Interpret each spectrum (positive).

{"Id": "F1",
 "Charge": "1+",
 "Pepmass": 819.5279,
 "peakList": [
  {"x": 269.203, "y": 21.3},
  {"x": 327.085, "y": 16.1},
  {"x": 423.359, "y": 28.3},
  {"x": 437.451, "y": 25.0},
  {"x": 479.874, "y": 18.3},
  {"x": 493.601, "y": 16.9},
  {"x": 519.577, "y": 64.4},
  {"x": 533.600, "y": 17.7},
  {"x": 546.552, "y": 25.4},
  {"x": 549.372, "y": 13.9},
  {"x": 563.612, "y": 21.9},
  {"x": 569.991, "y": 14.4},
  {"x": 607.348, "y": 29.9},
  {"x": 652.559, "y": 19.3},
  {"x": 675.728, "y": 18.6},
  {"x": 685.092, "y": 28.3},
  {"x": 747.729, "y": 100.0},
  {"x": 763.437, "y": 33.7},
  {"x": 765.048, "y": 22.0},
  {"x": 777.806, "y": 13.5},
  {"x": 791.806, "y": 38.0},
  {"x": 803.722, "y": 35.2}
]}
Not annotated. RT = 4017 s

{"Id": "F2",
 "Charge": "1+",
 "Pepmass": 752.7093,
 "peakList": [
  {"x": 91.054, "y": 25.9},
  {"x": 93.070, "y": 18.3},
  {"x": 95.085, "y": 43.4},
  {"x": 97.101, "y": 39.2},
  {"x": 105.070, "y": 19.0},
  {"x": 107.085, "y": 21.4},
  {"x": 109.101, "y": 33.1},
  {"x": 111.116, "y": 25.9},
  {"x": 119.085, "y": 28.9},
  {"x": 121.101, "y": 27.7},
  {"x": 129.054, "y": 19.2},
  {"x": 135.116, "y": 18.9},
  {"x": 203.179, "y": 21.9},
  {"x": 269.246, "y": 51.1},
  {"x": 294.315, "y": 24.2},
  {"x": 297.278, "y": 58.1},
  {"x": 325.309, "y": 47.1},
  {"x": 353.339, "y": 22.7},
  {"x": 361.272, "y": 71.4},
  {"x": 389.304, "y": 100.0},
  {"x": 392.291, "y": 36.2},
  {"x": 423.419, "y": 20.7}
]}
Level 4: C47H94NO5+. RT = 4051 s

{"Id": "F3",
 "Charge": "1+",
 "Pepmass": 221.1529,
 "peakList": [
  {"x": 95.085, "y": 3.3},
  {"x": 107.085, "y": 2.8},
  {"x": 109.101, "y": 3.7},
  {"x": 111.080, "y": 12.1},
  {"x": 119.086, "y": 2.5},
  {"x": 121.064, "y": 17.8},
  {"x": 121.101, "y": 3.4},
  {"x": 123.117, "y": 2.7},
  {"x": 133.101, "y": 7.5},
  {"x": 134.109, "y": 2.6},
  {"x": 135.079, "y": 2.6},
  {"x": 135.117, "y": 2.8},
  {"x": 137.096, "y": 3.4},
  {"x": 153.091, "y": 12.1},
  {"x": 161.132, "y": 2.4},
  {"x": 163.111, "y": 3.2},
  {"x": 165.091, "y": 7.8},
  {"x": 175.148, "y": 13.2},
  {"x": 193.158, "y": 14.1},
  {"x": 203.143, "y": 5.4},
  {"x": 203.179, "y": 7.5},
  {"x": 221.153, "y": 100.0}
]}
Ion formula C14H21O2+; adduct and structure open. RT = 4326 s

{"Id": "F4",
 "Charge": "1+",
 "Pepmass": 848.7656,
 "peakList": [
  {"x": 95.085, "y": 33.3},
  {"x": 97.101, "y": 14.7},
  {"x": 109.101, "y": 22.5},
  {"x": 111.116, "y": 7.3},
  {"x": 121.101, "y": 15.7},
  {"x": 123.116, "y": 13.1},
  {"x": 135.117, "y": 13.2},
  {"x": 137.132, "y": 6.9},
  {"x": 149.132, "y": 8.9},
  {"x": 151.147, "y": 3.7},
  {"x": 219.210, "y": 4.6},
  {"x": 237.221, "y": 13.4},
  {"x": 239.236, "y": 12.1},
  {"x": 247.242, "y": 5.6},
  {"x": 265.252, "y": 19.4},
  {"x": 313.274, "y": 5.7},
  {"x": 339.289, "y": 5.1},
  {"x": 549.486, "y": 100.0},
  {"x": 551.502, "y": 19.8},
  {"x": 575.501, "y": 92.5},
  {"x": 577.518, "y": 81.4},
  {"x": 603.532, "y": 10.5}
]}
triacylglycerol; TG 50:2; C53H98O6; [M+NH4]+. RT = 4246 s

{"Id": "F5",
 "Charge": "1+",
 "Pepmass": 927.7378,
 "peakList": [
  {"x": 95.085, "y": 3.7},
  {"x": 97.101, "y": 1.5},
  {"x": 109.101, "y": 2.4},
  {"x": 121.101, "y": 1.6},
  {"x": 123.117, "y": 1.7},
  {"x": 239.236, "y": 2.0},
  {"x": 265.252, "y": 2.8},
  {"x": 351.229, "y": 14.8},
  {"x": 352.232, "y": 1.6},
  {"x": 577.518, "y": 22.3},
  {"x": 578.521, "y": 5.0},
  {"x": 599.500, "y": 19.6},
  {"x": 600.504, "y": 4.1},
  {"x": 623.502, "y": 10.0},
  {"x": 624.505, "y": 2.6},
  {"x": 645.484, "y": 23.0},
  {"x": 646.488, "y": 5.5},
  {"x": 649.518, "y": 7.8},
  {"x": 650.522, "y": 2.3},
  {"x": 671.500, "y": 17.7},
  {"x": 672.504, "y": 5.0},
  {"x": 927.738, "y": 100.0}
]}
Best ion formula, uncertain: C59H100NaO6+. RT = 4224 s

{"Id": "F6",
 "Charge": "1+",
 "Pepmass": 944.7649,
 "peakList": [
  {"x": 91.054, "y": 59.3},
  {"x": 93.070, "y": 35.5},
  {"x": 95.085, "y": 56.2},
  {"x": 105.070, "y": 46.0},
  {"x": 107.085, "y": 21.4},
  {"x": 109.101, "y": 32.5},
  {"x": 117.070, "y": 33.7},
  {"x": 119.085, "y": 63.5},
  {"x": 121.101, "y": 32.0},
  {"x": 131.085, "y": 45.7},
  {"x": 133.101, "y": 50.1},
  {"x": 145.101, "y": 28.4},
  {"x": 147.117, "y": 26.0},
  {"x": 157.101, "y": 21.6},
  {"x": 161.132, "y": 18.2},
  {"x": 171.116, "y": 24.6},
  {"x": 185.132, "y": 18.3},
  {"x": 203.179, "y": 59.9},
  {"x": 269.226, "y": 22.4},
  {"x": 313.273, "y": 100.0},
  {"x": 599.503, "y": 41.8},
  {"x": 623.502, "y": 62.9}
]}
Level 3: TG 58:10 | C61H98O6 | [M+NH4]+. Sum composition; the individual chains are not resolved. RT = 4167 s

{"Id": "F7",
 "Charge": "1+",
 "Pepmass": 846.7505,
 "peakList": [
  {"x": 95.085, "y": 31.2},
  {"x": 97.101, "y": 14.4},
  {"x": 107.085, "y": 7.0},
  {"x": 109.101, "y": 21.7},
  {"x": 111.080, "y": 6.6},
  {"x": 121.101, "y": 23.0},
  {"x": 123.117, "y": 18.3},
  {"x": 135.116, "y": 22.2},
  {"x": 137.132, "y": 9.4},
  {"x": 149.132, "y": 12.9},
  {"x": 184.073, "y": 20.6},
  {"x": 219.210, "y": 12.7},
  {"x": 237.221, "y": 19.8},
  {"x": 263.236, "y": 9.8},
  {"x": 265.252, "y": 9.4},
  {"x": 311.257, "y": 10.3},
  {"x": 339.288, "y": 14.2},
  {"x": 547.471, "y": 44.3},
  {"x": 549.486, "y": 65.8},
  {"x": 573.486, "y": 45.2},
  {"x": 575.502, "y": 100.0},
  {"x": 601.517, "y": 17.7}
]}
Level 3: TG 50:3 | C53H96O6 | [M+NH4]+. RT = 4207 s

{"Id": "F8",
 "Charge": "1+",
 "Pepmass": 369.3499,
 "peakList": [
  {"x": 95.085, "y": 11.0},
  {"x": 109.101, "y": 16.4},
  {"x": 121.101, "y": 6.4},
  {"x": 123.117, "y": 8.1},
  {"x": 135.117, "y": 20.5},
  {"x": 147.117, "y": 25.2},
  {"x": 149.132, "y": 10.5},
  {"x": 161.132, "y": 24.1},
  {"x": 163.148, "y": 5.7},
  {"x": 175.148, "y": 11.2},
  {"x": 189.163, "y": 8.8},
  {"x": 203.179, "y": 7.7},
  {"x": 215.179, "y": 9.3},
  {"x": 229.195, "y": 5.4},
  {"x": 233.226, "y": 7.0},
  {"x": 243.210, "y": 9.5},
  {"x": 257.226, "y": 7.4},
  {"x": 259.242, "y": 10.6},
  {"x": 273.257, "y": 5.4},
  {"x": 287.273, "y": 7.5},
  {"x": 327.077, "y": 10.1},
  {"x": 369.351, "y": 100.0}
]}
Ion formula C27H45+; adduct and structure open. Class: Steroids and steroid derivatives. RT = 4270 s

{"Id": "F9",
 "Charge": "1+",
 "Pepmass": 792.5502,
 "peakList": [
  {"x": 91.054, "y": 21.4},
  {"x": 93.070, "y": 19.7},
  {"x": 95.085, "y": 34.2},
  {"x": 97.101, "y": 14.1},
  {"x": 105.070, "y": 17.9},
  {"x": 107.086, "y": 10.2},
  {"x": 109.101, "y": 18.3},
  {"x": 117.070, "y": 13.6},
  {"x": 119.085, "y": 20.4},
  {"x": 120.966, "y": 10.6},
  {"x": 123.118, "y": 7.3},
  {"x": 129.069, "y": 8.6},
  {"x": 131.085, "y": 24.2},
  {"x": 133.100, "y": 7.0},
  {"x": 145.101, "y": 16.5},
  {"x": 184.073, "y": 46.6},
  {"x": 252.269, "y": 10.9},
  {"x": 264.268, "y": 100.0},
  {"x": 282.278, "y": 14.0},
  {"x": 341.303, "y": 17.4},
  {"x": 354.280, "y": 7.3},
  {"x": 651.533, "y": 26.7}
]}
Ion formula C45H79NO8P+; adduct and structure open. Class: Glycerophospholipids. RT = 4092 s

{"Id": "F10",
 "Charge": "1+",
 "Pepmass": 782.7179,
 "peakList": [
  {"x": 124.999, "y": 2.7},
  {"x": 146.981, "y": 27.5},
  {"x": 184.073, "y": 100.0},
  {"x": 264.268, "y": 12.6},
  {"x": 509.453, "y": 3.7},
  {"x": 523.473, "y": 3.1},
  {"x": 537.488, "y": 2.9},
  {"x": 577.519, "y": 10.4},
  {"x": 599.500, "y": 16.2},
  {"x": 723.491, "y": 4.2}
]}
C48H92O6, seen as [M+NH4]+: TG 45:0. Compound class: triacylglycerol. RT = 4209 s

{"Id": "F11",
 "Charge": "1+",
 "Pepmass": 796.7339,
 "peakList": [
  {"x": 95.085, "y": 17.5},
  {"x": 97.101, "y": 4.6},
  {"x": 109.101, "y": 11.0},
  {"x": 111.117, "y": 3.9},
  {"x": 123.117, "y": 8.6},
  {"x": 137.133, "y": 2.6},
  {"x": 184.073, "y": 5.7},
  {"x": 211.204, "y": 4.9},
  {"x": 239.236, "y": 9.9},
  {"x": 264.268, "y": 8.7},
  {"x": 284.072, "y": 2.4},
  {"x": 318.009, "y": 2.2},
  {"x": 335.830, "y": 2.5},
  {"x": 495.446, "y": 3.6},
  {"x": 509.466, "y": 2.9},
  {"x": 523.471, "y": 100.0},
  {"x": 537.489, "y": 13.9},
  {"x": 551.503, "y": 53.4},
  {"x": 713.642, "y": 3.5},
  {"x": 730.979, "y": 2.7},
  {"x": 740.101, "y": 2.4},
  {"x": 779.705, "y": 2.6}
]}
triacylglycerol; TG 46:0; C49H94O6; [M+NH4]+. Sum composition; the individual chains are not resolved. RT = 4239 s

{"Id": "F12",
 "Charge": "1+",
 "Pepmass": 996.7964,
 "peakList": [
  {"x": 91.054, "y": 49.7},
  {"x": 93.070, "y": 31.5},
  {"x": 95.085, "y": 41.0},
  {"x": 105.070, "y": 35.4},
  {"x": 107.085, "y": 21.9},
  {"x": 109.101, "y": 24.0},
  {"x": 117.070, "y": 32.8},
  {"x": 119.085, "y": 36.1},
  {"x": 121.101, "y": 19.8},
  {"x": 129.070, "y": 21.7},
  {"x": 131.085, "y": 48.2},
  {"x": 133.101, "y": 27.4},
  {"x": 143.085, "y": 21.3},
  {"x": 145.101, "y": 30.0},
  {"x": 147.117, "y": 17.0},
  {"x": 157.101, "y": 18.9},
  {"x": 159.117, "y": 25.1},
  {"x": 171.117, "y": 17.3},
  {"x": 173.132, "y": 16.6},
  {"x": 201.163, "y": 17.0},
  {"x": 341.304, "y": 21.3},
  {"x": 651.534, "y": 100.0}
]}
[M+NH4]+ of TG 62:12, C65H102O6 (rule-based lipid annotation). RT = 4204 s

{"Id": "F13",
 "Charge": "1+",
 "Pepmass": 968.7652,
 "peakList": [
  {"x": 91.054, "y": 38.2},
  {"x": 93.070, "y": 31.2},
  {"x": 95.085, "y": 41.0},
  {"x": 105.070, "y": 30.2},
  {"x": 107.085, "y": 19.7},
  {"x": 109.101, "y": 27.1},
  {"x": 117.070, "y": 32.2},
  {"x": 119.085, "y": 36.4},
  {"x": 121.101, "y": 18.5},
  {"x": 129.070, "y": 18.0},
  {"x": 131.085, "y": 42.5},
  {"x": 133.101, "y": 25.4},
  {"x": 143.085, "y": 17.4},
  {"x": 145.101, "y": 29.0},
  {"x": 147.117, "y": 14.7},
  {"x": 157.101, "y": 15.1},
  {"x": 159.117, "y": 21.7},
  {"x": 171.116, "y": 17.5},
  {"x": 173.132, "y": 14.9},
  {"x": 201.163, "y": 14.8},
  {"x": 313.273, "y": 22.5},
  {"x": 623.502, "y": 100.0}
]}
Lipid: TG 60:12 (C63H98O6, [M+NH4]+). RT = 4140 s

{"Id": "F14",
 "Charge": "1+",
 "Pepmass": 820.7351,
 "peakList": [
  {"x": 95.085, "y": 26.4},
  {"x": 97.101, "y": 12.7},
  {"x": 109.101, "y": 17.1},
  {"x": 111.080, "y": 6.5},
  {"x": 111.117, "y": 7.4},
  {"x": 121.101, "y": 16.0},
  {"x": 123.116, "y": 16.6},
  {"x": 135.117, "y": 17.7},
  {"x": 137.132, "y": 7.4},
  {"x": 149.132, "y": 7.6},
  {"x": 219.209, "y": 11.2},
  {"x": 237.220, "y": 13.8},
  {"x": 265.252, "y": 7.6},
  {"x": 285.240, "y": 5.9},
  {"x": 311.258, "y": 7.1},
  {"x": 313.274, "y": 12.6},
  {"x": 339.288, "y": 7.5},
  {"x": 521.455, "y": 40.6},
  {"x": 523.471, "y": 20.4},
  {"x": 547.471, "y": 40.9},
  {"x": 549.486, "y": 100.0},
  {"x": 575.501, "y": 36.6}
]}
Level 3: TG 48:2 | C51H94O6 | [M+NH4]+. Only the total of carbons and double bonds is known. RT = 4198 s

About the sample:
Source: Mus musculus
Instrument: LTQ Orbitrap Velos
Sample metadata: time: 4 days; material: brain cortex; treatment: mock (PBS); strain: C57BL/6J; extract: MPLEx chloroform/methanol, lipid phase; method: LC-MS/MS lipidomics, positive mode, C18 150 mm
Dataset: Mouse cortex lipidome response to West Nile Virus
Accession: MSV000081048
